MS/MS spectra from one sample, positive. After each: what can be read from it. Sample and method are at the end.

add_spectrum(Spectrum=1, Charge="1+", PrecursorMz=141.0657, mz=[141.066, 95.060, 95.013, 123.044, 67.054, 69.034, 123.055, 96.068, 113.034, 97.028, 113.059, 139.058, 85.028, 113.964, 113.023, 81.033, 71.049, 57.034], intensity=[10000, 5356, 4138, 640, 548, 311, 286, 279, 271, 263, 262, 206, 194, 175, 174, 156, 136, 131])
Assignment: Ion formula C6H9N2O2+; adduct and structure open. (p = 1.00). Retention time: 2.4 min.
Peak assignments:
- 67.054 = C5H7+ loss of CH2N2O2
- 69.034 = C4H5O+ loss of C2H4N2O
- 95.013 = C5H3O2+ loss of CH6N2
- 95.060 = C5H7N2+ loss of CH2O2
- 97.028 = C5H5O2+ loss of CH4N2
- 113.034 = C4H5N2O2+ loss of C2H4
- 123.055 = C6H7N2O+ loss of H2O

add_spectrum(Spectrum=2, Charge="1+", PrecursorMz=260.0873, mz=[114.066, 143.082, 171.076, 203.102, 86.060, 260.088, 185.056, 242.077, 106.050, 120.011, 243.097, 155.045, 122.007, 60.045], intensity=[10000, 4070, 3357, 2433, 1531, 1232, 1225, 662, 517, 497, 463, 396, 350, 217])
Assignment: Best ion formula, uncertain: C9H14N3O6+. (p = 0.78). Retention time: 2.2 min.
Peak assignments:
- 86.060 = C4H8NO+ loss of C5H6N2O5
- 106.050 = C3H8NO3+ loss of C6H6N2O3
- 114.066 = C4H8N3O+ loss of C5H6O5
- 143.082 = C6H11N2O2+ loss of C3H3NO4
- 171.076 = C7H11N2O3+ loss of C2H3NO3
- 185.056 = C7H9N2O4+ loss of C2H5NO2
- 242.077 = C9H12N3O5+ loss of H2O
- 260.088 = C9H14N3O6+ precursor

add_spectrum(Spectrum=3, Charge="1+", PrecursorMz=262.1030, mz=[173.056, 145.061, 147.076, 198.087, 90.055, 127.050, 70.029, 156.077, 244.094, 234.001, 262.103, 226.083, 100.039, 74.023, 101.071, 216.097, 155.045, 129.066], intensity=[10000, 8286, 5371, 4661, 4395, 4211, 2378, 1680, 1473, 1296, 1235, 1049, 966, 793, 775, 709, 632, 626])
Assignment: C9H16N3O6+; most likely C9H15N3O6 as [M+H]+. No structure assigned. (p = 0.98). Retention time: 2.4 min.
Peak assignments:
- 70.029 = C3H4NO+ loss of C6H12N2O5
- 74.023 = C2H4NO2+ loss of C7H12N2O4
- 90.055 = C3H8NO2+ loss of C6H8N2O4
- 100.039 = C4H6NO2+ loss of C5H10N2O4
- 101.071 = C4H9N2O+ loss of C5H7NO5
- 127.050 = C5H7N2O2+ loss of C4H9NO4
- 129.066 = C5H9N2O2+ loss of C4H7NO4
- 145.061 = C5H9N2O3+ loss of C4H7NO3
- 147.076 = C5H11N2O3+ loss of C4H5NO3
- 155.045 = C6H7N2O3+ loss of C3H9NO3
- 156.077 = C6H10N3O2+ loss of C3H6O4
- 173.056 = C6H9N2O4+ loss of C3H7NO2
- 198.087 = C8H12N3O3+ loss of CH2O2 + H2O
- 216.097 = C8H14N3O4+ loss of CH2O2
- 226.083 = C9H12N3O4+ loss of 2 H2O
- 244.094 = C9H14N3O5+ loss of H2O
- 262.103 = C9H16N3O6+ precursor
Chance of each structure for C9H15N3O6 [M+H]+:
- CC(NC(=O)CNC(=O)CC(N)C(=O)O)C(=O)O (in silico) 0.07
- Asp-Gly-Ala, CC(NC(=O)CNC(=O)C(N)CC(=O)O)C(=O)O 0.05
- something else 0.88

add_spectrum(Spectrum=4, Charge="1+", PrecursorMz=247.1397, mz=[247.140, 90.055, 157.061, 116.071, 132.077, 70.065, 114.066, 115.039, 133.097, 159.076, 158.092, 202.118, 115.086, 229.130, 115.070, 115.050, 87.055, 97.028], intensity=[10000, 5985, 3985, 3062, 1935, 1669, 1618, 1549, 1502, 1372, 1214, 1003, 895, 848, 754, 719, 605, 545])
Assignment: C9H19N4O4+; most likely C9H18N4O4 as [M+H]+. No structure assigned. Class: Carboxylic acids and derivatives. (p = 0.98). Retention time: 2.0 min.
Peak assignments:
- 70.065 = C4H8N+ loss of C5H11N3O4
- 87.055 = C3H7N2O+ loss of C6H12N2O3
- 90.055 = C3H8NO2+ loss of C6H11N3O2
- 97.028 = C5H5O2+ loss of C4H14N4O2
- 114.066 = C4H8N3O+ loss of C5H11NO3
- 115.039 = C5H7O3+ loss of C4H12N4O
- 115.050 = C4H7N2O2+ loss of C5H12N2O2
- 115.086 = C5H11N2O+ loss of C4H8N2O3
- 116.071 = C5H10NO2+ loss of C4H9N3O2
- 132.077 = C4H10N3O2+ loss of C5H9NO2
- 133.097 = C5H13N2O2+ loss of C4H6N2O2
- 157.061 = C6H9N2O3+ loss of C3H10N2O
- 158.092 = C6H12N3O2+ loss of C3H7NO2
- 159.076 = C6H11N2O3+ loss of C3H8N2O
- 202.118 = C8H16N3O3+ loss of CH3NO
- 229.130 = C9H17N4O3+ loss of H2O
- 247.140 = C9H19N4O4+ precursor

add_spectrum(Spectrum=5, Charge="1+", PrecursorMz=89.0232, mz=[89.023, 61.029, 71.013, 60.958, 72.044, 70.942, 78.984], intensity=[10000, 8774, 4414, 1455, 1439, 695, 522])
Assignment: C3H5O3+; most likely C3H4O3 as [M+H]+. No structure assigned. (p = 0.94). Retention time: 2.0 min.
Peak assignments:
- 61.029 = C2H5O2+ loss of CO
- 71.013 = C3H3O2+ loss of H2O
- 89.023 = C3H5O3+ precursor
Chance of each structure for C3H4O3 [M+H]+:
- Pyruvic acid, CC(=O)C(=O)O 0.46
- 3-Oxopropanoic acid, O=CCC(=O)O 0.07
- something else 0.47

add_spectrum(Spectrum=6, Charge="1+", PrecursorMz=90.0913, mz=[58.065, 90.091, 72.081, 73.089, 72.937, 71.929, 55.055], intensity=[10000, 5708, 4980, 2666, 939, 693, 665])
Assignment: C4H12NO+; most likely C4H11NO as [M+H]+. No structure assigned. (p = 0.95). Retention time: 2.1 min.
Peak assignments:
- 55.055 = C4H7+ loss of H2O + NH3
- 58.065 = C3H8N+ loss of CH4O
- 72.081 = C4H10N+ loss of H2O
- 90.091 = C4H12NO+ precursor
Chance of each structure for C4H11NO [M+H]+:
- Diethylhydroxylamine, CCN(O)CC 0.23
- something else 0.77

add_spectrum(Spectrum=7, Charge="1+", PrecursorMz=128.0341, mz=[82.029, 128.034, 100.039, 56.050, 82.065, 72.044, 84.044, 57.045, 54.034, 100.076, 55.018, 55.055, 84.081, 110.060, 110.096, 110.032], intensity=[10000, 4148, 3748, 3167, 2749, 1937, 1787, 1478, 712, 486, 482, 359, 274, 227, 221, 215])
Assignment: Ion formula C5H6NO3+; adduct and structure open. (p = 0.99). Retention time: 2.5 min.
Peak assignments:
- 54.034 = C3H4N+ loss of C2H2O3
- 55.018 = C3H3O+ loss of C2H3NO2
- 56.050 = C3H6N+ loss of C2O3
- 72.044 = C3H6NO+ loss of C2O2
- 82.029 = C4H4NO+ loss of CH2O2
- 84.044 = C4H6NO+ loss of CO2
- 100.039 = C4H6NO2+ loss of CO
- 128.034 = C5H6NO3+ precursor

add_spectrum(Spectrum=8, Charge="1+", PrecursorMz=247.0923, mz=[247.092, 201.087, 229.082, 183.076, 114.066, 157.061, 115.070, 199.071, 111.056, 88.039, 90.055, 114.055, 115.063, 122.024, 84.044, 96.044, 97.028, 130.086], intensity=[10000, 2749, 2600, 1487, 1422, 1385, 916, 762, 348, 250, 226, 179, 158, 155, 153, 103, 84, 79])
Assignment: C9H15N2O6+; most likely C9H14N2O6 as [M+H]+. No structure assigned. (p = 0.87). Retention time: 2.4 min.
Peak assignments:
- 84.044 = C4H6NO+ loss of C5H9NO5
- 88.039 = C3H6NO2+ loss of C6H9NO4
- 90.055 = C3H8NO2+ loss of C6H7NO4
- 111.056 = C5H7N2O+ loss of C4H8O5
- 114.055 = C5H8NO2+ loss of C4H7NO4
- 122.024 = C6H4NO2+ loss of C3H11NO4
- 157.061 = C6H9N2O3+ loss of C3H6O3
- 183.076 = C8H11N2O3+ loss of CH2O2 + H2O
- 199.071 = C8H11N2O4+ loss of CH4O2
- 201.087 = C8H13N2O4+ loss of CH2O2
- 229.082 = C9H13N2O5+ loss of H2O
- 247.092 = C9H15N2O6+ precursor

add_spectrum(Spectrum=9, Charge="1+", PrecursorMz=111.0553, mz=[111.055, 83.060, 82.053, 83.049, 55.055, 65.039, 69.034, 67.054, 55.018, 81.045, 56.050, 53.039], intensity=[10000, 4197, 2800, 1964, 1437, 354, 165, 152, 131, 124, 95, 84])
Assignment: Ion formula C5H7N2O+; adduct and structure open. Class: Azoles. May be an in-source fragment. (p = 1.00). Retention time: 1.9 min.
Peak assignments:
- 55.055 = C4H7+ loss of CN2O
- 83.060 = C4H7N2+ loss of CO
- 111.055 = C5H7N2O+ precursor

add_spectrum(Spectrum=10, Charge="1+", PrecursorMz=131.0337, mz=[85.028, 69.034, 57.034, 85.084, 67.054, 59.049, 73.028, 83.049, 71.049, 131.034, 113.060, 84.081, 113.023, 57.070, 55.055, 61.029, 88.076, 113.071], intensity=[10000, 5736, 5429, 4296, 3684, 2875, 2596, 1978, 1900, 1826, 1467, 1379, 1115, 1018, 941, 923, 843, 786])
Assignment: Precursor ion composition C5H7O4+; no structure assigned. Retention time: 2.0 min.
Peak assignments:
- 57.034 = C3H5O+ loss of C2H2O3
- 59.049 = C3H7O+ loss of C2O3
- 61.029 = C2H5O2+ loss of C3H2O2
- 69.034 = C4H5O+ loss of CH2O3
- 73.028 = C3H5O2+ loss of C2H2O2
- 85.028 = C4H5O2+ loss of CH2O2
- 113.023 = C5H5O3+ loss of H2O
- 131.034 = C5H7O4+ precursor

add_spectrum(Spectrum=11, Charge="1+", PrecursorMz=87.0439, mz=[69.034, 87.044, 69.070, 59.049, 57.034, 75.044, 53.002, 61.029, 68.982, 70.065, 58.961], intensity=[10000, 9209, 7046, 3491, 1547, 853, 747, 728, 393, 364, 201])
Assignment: C4H7O2+; most likely C4H6O2 as [M+H]+. No structure assigned. (p = 0.97). Retention time: 2.2 min.
Peak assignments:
- 53.002 = C3HO+ loss of CH6O
- 57.034 = C3H5O+ loss of CH2O
- 59.049 = C3H7O+ loss of CO
- 61.029 = C2H5O2+ loss of C2H2
- 69.034 = C4H5O+ loss of H2O
- 87.044 = C4H7O2+ precursor
Chance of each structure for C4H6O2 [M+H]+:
- 1,4-Butynediol, OCC#CCO 0.05
- O=C1CCOC1 0.03
- CC(=O)C(C)=O 0.03
- something else 0.89

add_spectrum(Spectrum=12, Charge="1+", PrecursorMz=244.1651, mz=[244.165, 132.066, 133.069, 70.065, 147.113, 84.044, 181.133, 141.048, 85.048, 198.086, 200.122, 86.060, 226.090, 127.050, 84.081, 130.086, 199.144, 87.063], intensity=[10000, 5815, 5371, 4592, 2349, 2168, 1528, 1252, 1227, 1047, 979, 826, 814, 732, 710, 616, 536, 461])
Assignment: C11H22N3O3+; most likely C11H21N3O3 as [M+H]+. No structure assigned. Class: Carboxylic acids and derivatives. (p = 0.98). Retention time: 2.3 min.
Peak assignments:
- 70.065 = C4H8N+ loss of C7H14N2O3
- 84.044 = C4H6NO+ loss of C7H16N2O2
- 84.081 = C5H10N+ loss of C6H12N2O3
- 86.060 = C4H8NO+ loss of C7H14N2O2
- 127.050 = C5H7N2O2+ loss of C6H15NO
- 130.086 = C6H12NO2+ loss of C5H10N2O
- 132.066 = C5H10NO3+ loss of C6H12N2
- 147.113 = C6H15N2O2+ loss of C5H7NO
- 181.133 = C10H17N2O+ loss of CH5NO2
- 199.144 = C10H19N2O2+ loss of CH3NO
- 244.165 = C11H22N3O3+ precursor
Chance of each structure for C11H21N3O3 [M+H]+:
- N6-Prolyl-Lysine, NC(CCCCNC(=O)C1CCCN1)C(=O)O 0.49
- prolyllysine, NCCCCC(NC(=O)C1CCCN1)C(=O)O 0.07
- something else 0.44

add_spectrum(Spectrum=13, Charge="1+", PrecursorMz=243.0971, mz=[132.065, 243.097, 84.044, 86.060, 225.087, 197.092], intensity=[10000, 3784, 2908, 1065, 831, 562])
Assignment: Ion formula C10H15N2O5+; adduct and structure open. Class: Carboxylic acids and derivatives. (p = 1.00). Retention time: 2.3 min.
Peak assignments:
- 84.044 = C4H6NO+ loss of C6H9NO4
- 86.060 = C4H8NO+ loss of C6H7NO4
- 132.065 = C5H10NO3+ loss of C5H5NO2
- 197.092 = C9H13N2O3+ loss of CH2O2
- 225.087 = C10H13N2O4+ loss of H2O
- 243.097 = C10H15N2O5+ precursor

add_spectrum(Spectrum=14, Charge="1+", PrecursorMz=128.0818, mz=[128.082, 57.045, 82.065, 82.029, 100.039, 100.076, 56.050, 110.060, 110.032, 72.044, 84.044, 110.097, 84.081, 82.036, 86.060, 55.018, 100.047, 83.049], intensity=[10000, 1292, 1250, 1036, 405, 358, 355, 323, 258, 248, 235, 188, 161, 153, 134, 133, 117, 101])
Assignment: Ion formula C5H10N3O+; adduct and structure open. (p = 0.98). Retention time: 2.1 min.
Peak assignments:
- 55.018 = C3H3O+ loss of C2H7N3
- 56.050 = C3H6N+ loss of C2H4N2O
- 57.045 = C2H5N2+ loss of C3H5NO
- 72.044 = C3H6NO+ loss of C2H4N2
- 82.029 = C4H4NO+ loss of CH6N2
- 84.044 = C4H6NO+ loss of CH4N2
- 86.060 = C4H8NO+ loss of CH2N2
- 128.082 = C5H10N3O+ precursor

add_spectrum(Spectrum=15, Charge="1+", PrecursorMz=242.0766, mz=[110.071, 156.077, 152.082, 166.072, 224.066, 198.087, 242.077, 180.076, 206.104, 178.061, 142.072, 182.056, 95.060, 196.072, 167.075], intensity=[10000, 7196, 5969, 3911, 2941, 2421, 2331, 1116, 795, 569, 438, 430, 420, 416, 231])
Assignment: C9H12N3O5+; most likely C9H11N3O5 as [M+H]+. No structure assigned. Class: Carboxylic acids and derivatives. (p = 0.97). Retention time: 2.1 min.
Peak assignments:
- 95.060 = C5H7N2+ loss of C4H5NO5
- 110.071 = C5H8N3+ loss of C4H4O5
- 152.082 = C7H10N3O+ loss of C2H2O4
- 156.077 = C6H10N3O2+ loss of C3H2O3
- 178.061 = C8H8N3O2+ loss of CH2O2 + H2O
- 180.076 = C8H10N3O2+ loss of CH2O3
- 182.056 = C7H8N3O3+ loss of C2H4O2
- 196.072 = C8H10N3O3+ loss of CH2O2
- 198.087 = C8H12N3O3+ loss of CO2
- 224.066 = C9H10N3O4+ loss of H2O
- 242.077 = C9H12N3O5+ precursor
Chance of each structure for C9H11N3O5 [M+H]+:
- O=C(O)CC(=O)NC(Cc1cnc[nH]1)C(=O)O (in silico) 0.22
- something else 0.78

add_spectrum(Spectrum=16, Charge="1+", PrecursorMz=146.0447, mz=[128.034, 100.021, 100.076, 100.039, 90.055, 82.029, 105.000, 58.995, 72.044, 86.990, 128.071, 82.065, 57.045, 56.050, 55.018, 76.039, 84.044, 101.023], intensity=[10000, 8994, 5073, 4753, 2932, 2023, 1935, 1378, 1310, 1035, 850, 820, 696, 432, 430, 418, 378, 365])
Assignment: Ion formula C5H8NO4+; adduct and structure open. (p = 1.00). Retention time: 2.3 min.
Peak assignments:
- 55.018 = C3H3O+ loss of C2H5NO3
- 56.050 = C3H6N+ loss of C2H2O4
- 72.044 = C3H6NO+ loss of C2H2O3
- 76.039 = C2H6NO2+ loss of C3H2O2
- 82.029 = C4H4NO+ loss of CH2O2 + H2O
- 90.055 = C3H8NO2+ loss of C2O2
- 100.039 = C4H6NO2+ loss of CH2O2
- 128.034 = C5H6NO3+ loss of H2O
Chance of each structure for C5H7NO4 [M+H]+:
- 2-iminopentanedioic acid, N=C(CCC(=O)O)C(=O)O 0.14
- something else 0.86

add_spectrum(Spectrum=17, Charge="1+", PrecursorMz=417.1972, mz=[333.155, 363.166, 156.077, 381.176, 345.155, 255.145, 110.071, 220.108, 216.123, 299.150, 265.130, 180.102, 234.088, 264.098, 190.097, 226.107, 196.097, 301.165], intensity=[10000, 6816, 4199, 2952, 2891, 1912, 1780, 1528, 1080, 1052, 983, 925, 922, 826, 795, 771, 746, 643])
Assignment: C17H29N4O8+; most likely C17H28N4O8 as [M+H]+. No structure assigned. Class: Carboxylic acids and derivatives. (p = 0.96). Retention time: 2.4 min.
Peak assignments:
- 110.071 = C5H8N3+
- 156.077 = C6H10N3O2+
- 180.102 = C10H14NO2+
- 190.097 = C10H12N3O+
- 196.097 = C10H14NO3+
- 216.123 = C10H18NO4+
- 220.108 = C11H14N3O2+ loss of C6H15NO6
- 226.107 = C11H16NO4+ loss of C6H13N3O4
- 255.145 = C11H19N4O3+ loss of C6H10O5
- 265.130 = C12H17N4O3+ loss of C5H12O5
- 363.166 = C17H23N4O5+ loss of 3 H2O
- 381.176 = C17H25N4O6+ loss of 2 H2O
Chance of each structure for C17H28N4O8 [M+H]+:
- CC(C)C(NCC(=O)C(O)C(O)C(O)CO)C(=O)NC(Cc1cnc[nH]1)C(=O)O (in silico) 0.09
- CC(C)C(NCC1(O)OCC(O)C(O)C1O)C(=O)NC(Cc1cnc[nH]1)C(=O)O 0.08
- CC(C)C(NCC1(O)OC(CO)C(O)C1O)C(=O)NC(Cc1cnc[nH]1)C(=O)O 0.06
- something else 0.77

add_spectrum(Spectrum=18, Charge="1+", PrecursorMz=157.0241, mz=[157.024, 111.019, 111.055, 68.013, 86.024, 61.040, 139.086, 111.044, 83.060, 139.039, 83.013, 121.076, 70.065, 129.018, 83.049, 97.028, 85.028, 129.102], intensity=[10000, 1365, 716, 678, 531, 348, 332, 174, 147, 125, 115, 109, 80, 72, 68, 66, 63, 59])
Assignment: C5H5N2O4+; most likely C5H4N2O4 as [M+H]+. No structure assigned. Class: Diazines. (p = 1.00). Retention time: 2.5 min.
Peak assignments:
- 68.013 = C3H2NO+ loss of C2H3NO3
- 83.013 = C4H3O2+ loss of CH2N2O2
- 85.028 = C4H5O2+ loss of CN2O2
- 86.024 = C3H4NO2+ loss of C2HNO2
- 111.019 = C4H3N2O2+ loss of CH2O2
- 157.024 = C5H5N2O4+ precursor
Chance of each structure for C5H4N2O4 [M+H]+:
- Orotic acid, O=C(O)c1cc(O)nc(O)n1 0.31
- 5-hydroxy-6-oxo-1H-pyrimidine-2-carboxylic acid, O=C(O)c1ncc(O)c(=O)[nH]1 0.07
- 5,6-dioxo-1,4-dihydropyrazine-2-carboxylic acid, O=C(O)c1c[nH]c(=O)c(=O)[nH]1 0.03
- something else 0.59

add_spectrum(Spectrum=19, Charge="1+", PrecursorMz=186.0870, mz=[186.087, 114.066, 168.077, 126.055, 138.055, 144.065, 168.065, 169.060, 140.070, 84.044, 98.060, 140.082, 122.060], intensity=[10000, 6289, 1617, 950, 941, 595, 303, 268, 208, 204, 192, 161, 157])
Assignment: C7H12N3O3+; most likely C7H11N3O3 as [M+H]+. No structure assigned. (p = 0.86). Retention time: 2.4 min.
Peak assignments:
- 114.066 = C4H8N3O+ loss of C3H4O2
- 126.055 = C6H8NO2+ loss of CH4N2O
- 144.065 = C6H10NO3+ loss of CH2N2
- 168.077 = C7H10N3O2+ loss of H2O
- 169.060 = C7H9N2O3+ loss of NH3
- 186.087 = C7H12N3O3+ precursor

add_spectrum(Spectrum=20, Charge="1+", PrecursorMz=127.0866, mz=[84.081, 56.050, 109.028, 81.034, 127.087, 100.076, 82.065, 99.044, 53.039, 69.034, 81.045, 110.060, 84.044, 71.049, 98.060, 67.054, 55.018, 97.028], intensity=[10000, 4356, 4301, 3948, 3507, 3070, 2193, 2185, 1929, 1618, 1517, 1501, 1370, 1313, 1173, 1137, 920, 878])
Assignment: Ion formula C6H11N2O+; adduct and structure open. (p = 1.00). Retention time: 2.0 min.
Peak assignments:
- 53.039 = C4H5+ loss of C2H6N2O
- 55.018 = C3H3O+ loss of C3H8N2
- 56.050 = C3H6N+ loss of C3H5NO
- 67.054 = C5H7+ loss of CH4N2O
- 69.034 = C4H5O+ loss of C2H6N2
- 71.049 = C4H7O+ loss of C2H4N2
- 81.034 = C5H5O+ loss of CH6N2
- 81.045 = C4H5N2+ loss of C2H6O
- 82.065 = C5H8N+ loss of CH3NO
- 84.044 = C4H6NO+ loss of C2H5N
- 84.081 = C5H10N+ loss of HNCO
- 98.060 = C5H8NO+ loss of CH3N
- 100.076 = C5H10NO+ loss of HCN
- 110.060 = C6H8NO+ loss of NH3
- 127.087 = C6H11N2O+ precursor

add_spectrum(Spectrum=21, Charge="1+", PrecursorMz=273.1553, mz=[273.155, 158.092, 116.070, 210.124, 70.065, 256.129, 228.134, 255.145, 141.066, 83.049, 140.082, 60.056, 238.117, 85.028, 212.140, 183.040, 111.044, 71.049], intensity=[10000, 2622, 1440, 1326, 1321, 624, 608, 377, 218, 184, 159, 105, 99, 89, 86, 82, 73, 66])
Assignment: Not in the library, but it fragments like a known compound (Cc1[nH]c(NCCCC(N)C(=O)O)nc1O) offset by +44.0262 = +C2H4O. (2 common, 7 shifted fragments) That gives C11H20N4O4 ([M+H]+). The formula is firmer than the structure. Retention time: 2.2 min.
Peak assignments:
- 70.065 = C4H8N+
- 116.070 = C5H10NO2+ loss of C6H11N3O2
- 158.092 = C6H12N3O2+ loss of C5H9NO2
- 210.124 = C10H16N3O2+ loss of CH5NO2
- 212.140 = C10H18N3O2+ loss of CH3NO2
- 228.134 = C10H18N3O3+ loss of CH3NO
- 255.145 = C11H19N4O3+ loss of H2O
- 256.129 = C11H18N3O4+ loss of NH3
- 273.155 = C11H21N4O4+ precursor

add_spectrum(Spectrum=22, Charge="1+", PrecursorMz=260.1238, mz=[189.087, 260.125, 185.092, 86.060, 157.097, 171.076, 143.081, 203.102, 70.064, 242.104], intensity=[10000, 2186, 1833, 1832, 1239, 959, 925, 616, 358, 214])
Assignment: C10H18N3O5+; most likely C10H17N3O5 as [M+H]+. No structure assigned. Class: Carboxylic acids and derivatives. (p = 0.99). Retention time: 2.4 min.
Peak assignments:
- 86.060 = C4H8NO+ loss of C6H10N2O4
- 143.081 = C6H11N2O2+ loss of C4H7NO3
- 157.097 = C7H13N2O2+ loss of C3H5NO3
- 171.076 = C7H11N2O3+ loss of C3H7NO2
- 185.092 = C8H13N2O3+ loss of C2H5NO2
- 189.087 = C7H13N2O4+ loss of C3H5NO
- 203.102 = C8H15N2O4+ loss of C2H3NO
- 260.125 = C10H18N3O5+ precursor
Chance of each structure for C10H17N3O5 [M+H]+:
- CC(N)C(=O)N1CC(O)CC1C(=O)NCC(=O)O 0.10
- CC(N)C(=O)N1CCC(O)C1C(=O)NCC(=O)O (in silico) 0.04
- something else 0.86

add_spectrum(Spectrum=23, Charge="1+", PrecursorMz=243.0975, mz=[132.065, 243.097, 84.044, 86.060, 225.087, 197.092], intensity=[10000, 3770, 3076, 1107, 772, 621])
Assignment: Ion formula C10H15N2O5+; adduct and structure open. Class: Carboxylic acids and derivatives. (p = 1.00). Retention time: 2.0 min.
Peak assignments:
- 84.044 = C4H6NO+ loss of C6H9NO4
- 86.060 = C4H8NO+ loss of C6H7NO4
- 132.065 = C5H10NO3+ loss of C5H5NO2
- 197.092 = C9H13N2O3+ loss of CH2O2
- 225.087 = C10H13N2O4+ loss of H2O
- 243.097 = C10H15N2O5+ precursor

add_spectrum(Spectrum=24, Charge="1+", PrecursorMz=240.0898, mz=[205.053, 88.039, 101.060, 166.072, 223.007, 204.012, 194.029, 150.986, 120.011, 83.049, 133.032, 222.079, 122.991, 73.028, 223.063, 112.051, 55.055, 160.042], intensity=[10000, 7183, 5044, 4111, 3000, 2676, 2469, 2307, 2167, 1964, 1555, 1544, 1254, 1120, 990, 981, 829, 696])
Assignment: C8H18NO5S+; most likely C8H17NO5S as [M+H]+. No structure assigned. Class: Carboxylic acids and derivatives. (p = 0.96). Retention time: 2.1 min.
Peak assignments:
- 55.055 = C4H7+ loss of C4H11NO5S
- 73.028 = C3H5O2+ loss of C5H13NO3S
- 83.049 = C5H7O+ loss of C3H11NO4S
- 88.039 = C3H6NO2+ loss of C5H12O3S
- 101.060 = C5H9O2+ loss of C3H9NO3S
- 120.011 = C3H6NO2S+ loss of C5H12O3
- 133.032 = C5H9O2S+ loss of C3H9NO3
- 160.042 = C6H10NO2S+ loss of C2H8O3
- 205.053 = C8H13O4S+ loss of H2O + NH3
- 222.079 = C8H16NO4S+ loss of H2O
- 223.063 = C8H15O5S+ loss of NH3
Chance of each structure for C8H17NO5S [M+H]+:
- NC(CSCC(O)CC(O)CO)C(=O)O (in silico) 0.05
- NC(CSCCC(O)C(O)CO)C(=O)O (in silico) 0.05
- something else 0.90

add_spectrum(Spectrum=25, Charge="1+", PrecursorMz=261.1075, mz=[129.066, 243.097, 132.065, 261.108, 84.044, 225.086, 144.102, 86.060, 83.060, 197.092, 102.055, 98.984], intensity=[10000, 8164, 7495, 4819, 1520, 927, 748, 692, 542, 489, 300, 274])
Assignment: C10H17N2O6+; most likely C10H16N2O6 as [M+H]+. No structure assigned. Class: Carboxylic acids and derivatives. (p = 0.98). Retention time: 2.0 min.
Peak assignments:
- 83.060 = C4H7N2+ loss of C6H10O6
- 84.044 = C4H6NO+ loss of C6H11NO5
- 86.060 = C4H8NO+ loss of C6H9NO5
- 129.066 = C5H9N2O2+ loss of C5H8O4
- 132.065 = C5H10NO3+ loss of C5H7NO3
- 144.102 = C7H14NO2+ loss of C3H3NO4
- 197.092 = C9H13N2O3+ loss of CH2O2 + H2O
- 225.086 = C10H13N2O4+ loss of 2 H2O
- 243.097 = C10H15N2O5+ loss of H2O
- 261.108 = C10H17N2O6+ precursor

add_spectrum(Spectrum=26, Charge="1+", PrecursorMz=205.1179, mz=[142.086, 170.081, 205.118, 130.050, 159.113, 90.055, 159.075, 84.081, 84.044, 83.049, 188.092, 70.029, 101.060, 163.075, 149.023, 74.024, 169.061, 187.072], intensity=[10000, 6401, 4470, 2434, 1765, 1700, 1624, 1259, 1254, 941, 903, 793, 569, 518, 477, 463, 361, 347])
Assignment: C8H17N2O4+; most likely C8H16N2O4 as [M+H]+. No structure assigned. Class: Carboxylic acids and derivatives. (p = 0.94). Retention time: 2.2 min.
Peak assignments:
- 70.029 = C3H4NO+ loss of C5H13NO3
- 74.024 = C2H4NO2+ loss of C6H13NO2
- 83.049 = C5H7O+ loss of C3H10N2O3
- 84.044 = C4H6NO+ loss of C4H11NO3
- 84.081 = C5H10N+ loss of C3H7NO4
- 90.055 = C3H8NO2+ loss of C5H9NO2
- 101.060 = C5H9O2+ loss of C3H8N2O2
- 130.050 = C5H8NO3+ loss of C3H9NO
- 142.086 = C7H12NO2+ loss of CH5NO2
- 159.113 = C7H15N2O2+ loss of CH2O2
- 170.081 = C8H12NO3+ loss of H2O + NH3
- 188.092 = C8H14NO4+ loss of NH3
- 205.118 = C8H17N2O4+ precursor

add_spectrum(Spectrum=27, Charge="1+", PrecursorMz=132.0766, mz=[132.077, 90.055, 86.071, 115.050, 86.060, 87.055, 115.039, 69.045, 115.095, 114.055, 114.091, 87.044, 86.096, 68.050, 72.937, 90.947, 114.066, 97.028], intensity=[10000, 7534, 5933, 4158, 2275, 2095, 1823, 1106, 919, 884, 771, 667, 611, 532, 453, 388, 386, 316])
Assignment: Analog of Glycocyamine (N=C(N)NCC(=O)O); mass difference +14.0157, +CH2. (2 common, 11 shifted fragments) Likely C4H9N3O2, observed as [M+H]+. The scaffold is a hypothesis. Retention time: 2.2 min.
Peak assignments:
- 69.045 = C3H5N2+ loss of CH5NO2
- 86.071 = C3H8N3+ loss of CH2O2
- 87.055 = C3H7N2O+ loss of CH3NO
- 90.055 = C3H8NO2+ loss of CH2N2
- 114.066 = C4H8N3O+ loss of H2O
- 115.050 = C4H7N2O2+ loss of NH3
- 132.077 = C4H10N3O2+ precursor

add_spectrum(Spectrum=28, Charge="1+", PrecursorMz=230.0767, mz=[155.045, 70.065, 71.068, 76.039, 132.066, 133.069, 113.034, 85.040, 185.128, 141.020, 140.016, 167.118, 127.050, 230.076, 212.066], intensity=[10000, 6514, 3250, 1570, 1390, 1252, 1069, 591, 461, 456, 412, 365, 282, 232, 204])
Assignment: C8H12N3O5+; most likely C8H11N3O5 as [M+H]+. No structure assigned. Class: Carboxylic acids and derivatives. (p = 0.98). Retention time: 2.4 min.
Peak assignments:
- 70.065 = C4H8N+ loss of C4H4N2O5
- 76.039 = C2H6NO2+ loss of C6H6N2O3
- 85.040 = C3H5N2O+ loss of C5H7NO4
- 113.034 = C4H5N2O2+ loss of C4H7NO3
- 132.066 = C5H10NO3+ loss of C3H2N2O2
- 155.045 = C6H7N2O3+ loss of C2H5NO2
- 230.076 = C8H12N3O5+ precursor

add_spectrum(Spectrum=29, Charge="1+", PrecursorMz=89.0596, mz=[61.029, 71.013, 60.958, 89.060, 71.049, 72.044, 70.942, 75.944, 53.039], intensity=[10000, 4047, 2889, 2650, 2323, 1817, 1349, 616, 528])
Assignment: C4H9O2+; most likely C4H8O2 as [M+H]+. No structure assigned. (p = 1.00). Retention time: 2.4 min.
Peak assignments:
- 53.039 = C4H5+ loss of 2 H2O
- 61.029 = C2H5O2+ loss of C2H4
- 71.049 = C4H7O+ loss of H2O
- 89.060 = C4H9O2+ precursor
Chance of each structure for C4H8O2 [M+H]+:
- isobutanoate, CC(C)C(=O)O 0.08
- Ethyl acetate, CCOC(C)=O 0.07
- 1-hydroperoxy-1-methylcyclopropane, CC1(OO)CC1 0.04
- 1,4-Dioxane, C1COCCO1 0.04
- but-3-ene-2,2-diol, C=CC(C)(O)O 0.03
- something else 0.74

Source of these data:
Species: Homo sapiens
Sample metadata: material: urine; method: LC-MS/MS positive, data-dependent MS2 setting IE1; treatment: nonsmokers
Data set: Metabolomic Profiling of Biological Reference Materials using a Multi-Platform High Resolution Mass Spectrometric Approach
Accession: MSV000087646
